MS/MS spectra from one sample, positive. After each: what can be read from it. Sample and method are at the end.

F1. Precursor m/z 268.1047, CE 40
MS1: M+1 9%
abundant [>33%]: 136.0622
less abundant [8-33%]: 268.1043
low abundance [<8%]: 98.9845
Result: The ion is C10H14N5O4+. RT 252 s.
Chance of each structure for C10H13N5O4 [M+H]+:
- 2-(hydroxymethyl)-5-(2-imino-1H-purin-9-yl)oxolane-3,4-diol, N=c1nc2c(c[nH]1)ncn2C1OC(CO)C(O)C1O: 13%
- Adenosine, Nc1ncnc2c1ncn2C1OC(CO)C(O)C1O: 6%
- 2-(6-aminopurin-9-yl)-5-methoxyoxolane-3,4-diol, COC1OC(n2cnc3c(N)ncnc32)C(O)C1O: 5%
- something else: 76%

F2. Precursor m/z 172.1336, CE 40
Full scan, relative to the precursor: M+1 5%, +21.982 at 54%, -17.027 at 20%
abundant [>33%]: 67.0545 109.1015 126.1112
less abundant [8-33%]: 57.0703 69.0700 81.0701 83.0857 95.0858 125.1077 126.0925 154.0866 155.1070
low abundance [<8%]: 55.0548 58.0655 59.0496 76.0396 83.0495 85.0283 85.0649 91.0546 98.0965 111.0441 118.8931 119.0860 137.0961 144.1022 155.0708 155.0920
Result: The ion is C9H18NO2+. RT 252 s.

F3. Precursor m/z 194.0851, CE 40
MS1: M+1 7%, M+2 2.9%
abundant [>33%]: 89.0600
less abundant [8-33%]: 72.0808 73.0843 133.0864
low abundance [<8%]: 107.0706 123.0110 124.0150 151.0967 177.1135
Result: The ion is C7H16NO3S+. RT 252 s.

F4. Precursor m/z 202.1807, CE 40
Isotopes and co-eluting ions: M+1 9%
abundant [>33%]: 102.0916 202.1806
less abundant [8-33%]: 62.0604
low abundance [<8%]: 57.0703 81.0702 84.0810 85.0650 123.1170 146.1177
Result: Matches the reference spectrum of 4-Hydroxy-1-(2-hydroxyethyl)-2,2,6,6-tetramethylpiperidine. Formula C11H23NO2, ion [M+H]+, structure CC1(C)CC(O)CC(C)(C)N1CCO. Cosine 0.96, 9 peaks. RT 252 s.

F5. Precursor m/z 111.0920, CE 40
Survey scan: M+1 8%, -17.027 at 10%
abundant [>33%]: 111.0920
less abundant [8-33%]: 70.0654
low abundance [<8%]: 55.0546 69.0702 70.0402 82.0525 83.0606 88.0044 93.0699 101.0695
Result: The ion is C6H11N2+. RT 252 s.

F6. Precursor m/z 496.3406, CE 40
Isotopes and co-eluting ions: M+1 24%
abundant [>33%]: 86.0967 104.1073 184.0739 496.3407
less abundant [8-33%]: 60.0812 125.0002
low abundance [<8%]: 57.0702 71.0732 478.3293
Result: LPC 16:0, C24H50NO7P, [M+H]+; lysophosphatidylcholine by its class-specific fragments. RT 253 s.

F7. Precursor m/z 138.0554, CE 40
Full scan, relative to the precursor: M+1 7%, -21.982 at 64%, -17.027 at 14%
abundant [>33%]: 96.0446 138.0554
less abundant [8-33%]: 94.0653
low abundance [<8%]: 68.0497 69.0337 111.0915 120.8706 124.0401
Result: The ion is C7H8NO2+. Class: Pyridines and derivatives. May be an in-source fragment. RT 253 s.

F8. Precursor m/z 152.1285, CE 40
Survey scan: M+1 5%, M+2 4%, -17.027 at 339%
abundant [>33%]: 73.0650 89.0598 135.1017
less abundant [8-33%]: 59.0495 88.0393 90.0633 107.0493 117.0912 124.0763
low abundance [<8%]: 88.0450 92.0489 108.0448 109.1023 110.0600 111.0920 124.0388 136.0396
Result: The ion is C6H18NO3+. Another ion of the same compound would help confirm this. RT 254 s.

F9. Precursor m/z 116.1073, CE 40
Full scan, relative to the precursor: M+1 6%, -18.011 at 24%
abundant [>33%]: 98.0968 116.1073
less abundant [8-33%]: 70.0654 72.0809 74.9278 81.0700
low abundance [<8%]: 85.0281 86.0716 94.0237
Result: The ion is C6H14NO+. RT 254 s.

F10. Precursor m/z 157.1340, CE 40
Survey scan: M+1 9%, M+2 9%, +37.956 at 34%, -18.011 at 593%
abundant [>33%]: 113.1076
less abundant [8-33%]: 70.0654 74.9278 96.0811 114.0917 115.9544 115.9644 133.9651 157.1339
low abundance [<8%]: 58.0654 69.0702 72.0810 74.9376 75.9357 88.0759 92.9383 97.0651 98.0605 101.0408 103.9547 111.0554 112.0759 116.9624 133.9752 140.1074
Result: The ion is C8H17N2O+. RT 254 s.

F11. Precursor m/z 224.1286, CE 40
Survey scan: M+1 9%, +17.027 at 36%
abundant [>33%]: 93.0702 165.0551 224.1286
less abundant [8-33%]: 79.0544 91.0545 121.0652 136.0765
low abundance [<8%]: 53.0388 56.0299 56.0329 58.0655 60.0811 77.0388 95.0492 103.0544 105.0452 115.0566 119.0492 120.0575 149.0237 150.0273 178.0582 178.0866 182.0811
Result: The ion is C12H18NO3+. RT 254 s.
Chance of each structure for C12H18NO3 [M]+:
- tyrosine betaine, C[N+](C)(C)C(Cc1ccc(O)cc1)C(=O)O: 10%
- C[N+](C)(C)CC(OC(=O)O)c1ccccc1 (in silico): 5%
- something else: 85%

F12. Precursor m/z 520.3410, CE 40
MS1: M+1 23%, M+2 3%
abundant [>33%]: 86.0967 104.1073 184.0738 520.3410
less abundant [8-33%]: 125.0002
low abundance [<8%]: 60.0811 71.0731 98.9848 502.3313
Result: Lipid: LPC 18:2 (C26H50NO7P, [M+H]+). RT 255 s.

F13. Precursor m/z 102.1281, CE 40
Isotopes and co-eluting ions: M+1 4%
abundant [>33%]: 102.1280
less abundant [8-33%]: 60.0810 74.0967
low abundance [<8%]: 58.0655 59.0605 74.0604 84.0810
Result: The ion is C6H16N+. Class: Organonitrogen compounds. RT 255 s.

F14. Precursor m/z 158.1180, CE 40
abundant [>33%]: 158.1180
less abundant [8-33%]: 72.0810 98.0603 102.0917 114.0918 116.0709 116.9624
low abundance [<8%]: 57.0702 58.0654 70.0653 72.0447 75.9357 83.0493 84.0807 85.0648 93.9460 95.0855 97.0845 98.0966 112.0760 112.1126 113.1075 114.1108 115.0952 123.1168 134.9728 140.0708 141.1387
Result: The ion is C8H16NO2+. RT 256 s.

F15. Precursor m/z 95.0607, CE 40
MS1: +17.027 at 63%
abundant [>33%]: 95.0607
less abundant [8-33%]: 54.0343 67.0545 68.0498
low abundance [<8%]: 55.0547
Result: The ion is C5H7N2+. RT 257 s.

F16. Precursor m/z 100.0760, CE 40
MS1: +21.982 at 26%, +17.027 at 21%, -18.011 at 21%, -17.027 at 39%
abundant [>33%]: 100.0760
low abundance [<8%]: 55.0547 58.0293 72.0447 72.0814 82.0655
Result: The ion is C5H10NO+. RT 258 s.

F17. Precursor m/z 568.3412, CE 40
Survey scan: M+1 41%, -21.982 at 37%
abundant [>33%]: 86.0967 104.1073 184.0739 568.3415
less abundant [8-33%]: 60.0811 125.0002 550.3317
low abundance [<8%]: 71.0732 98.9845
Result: Level 3: LPC 22:6 | C30H50NO7P | [M+H]+. RT 258 s.

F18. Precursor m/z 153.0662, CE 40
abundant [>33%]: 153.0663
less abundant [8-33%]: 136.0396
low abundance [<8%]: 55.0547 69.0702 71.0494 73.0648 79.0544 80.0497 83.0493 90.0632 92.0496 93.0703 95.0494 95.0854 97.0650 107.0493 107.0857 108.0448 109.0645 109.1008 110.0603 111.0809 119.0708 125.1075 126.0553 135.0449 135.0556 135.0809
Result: C7H9N2O2+; most likely C7H8N2O2 as [M+H]+. No structure assigned. Class: Pyridines and derivatives. RT 258 s.
Chance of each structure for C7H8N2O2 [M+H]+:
- N1-Methyl-4-pyridone-3-carboxamide, Cn1ccc(=O)c(C(N)=O)c1: 21%
- 5-methyl-4-oxo-3H-pyridine-3-carboxamide, CC1=CN=CC(C(N)=O)C1=O: 9%
- 3-Amino-4-hydroxybenzamide, NC(=O)c1ccc(O)c(N)c1: 4%
- 6-methyl-4-oxo-1H-pyridine-3-carboxamide, Cc1cc(=O)c(C(N)=O)c[nH]1: 3%
- 5-amino-2-hydroxybenzamide, NC(=O)c1cc(N)ccc1O: 3%
- something else: 60%

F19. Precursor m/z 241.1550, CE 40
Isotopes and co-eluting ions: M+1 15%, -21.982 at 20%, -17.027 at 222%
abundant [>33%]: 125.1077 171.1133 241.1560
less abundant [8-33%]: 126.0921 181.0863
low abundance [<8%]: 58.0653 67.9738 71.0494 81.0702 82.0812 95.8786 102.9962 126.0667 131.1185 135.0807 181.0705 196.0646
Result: The ion is C12H21N2O3+. Class: Carboxylic acids and derivatives. RT 259 s.

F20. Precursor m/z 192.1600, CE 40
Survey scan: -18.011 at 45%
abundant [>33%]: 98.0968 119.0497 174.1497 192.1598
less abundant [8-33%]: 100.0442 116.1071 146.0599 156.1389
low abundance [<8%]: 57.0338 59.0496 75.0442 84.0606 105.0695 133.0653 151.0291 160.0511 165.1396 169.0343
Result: C9H22NO3+; most likely C9H21NO3 as [M+H]+. No structure assigned. Class: Organonitrogen compounds. RT 259 s.
Chance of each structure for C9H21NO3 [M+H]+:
- Triisopropanolamine, CC(O)CN(CC(C)O)CC(C)O: 29%
- something else: 71%

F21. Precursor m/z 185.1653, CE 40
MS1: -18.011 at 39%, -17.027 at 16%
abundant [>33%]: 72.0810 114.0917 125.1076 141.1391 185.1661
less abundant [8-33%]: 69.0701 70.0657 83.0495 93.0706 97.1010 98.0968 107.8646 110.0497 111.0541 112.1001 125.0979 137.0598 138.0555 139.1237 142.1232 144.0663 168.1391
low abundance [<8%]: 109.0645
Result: The ion is C10H21N2O+. RT 259 s.

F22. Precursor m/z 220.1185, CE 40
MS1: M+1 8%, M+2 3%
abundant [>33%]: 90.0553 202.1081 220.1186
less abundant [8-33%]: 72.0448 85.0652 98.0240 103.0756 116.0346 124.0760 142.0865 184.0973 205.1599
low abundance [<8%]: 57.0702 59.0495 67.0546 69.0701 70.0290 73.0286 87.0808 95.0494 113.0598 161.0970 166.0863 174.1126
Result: [M+H]+, C9H17NO5, O=C(NCCC(=O)O)C(O)C(C)(C)CO, pantothenic acid [level 2]. Class: Organooxygen compounds. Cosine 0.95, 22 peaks. RT 259 s.

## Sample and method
Mass spectrometer: Thermo Q Exactive HF-X Orbitrap
Preparation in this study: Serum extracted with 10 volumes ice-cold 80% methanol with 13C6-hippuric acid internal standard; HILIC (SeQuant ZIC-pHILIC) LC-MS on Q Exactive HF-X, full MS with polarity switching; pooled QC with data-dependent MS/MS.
Run type: pooled QC
Method: positive ion data-dependent MS/MS
Run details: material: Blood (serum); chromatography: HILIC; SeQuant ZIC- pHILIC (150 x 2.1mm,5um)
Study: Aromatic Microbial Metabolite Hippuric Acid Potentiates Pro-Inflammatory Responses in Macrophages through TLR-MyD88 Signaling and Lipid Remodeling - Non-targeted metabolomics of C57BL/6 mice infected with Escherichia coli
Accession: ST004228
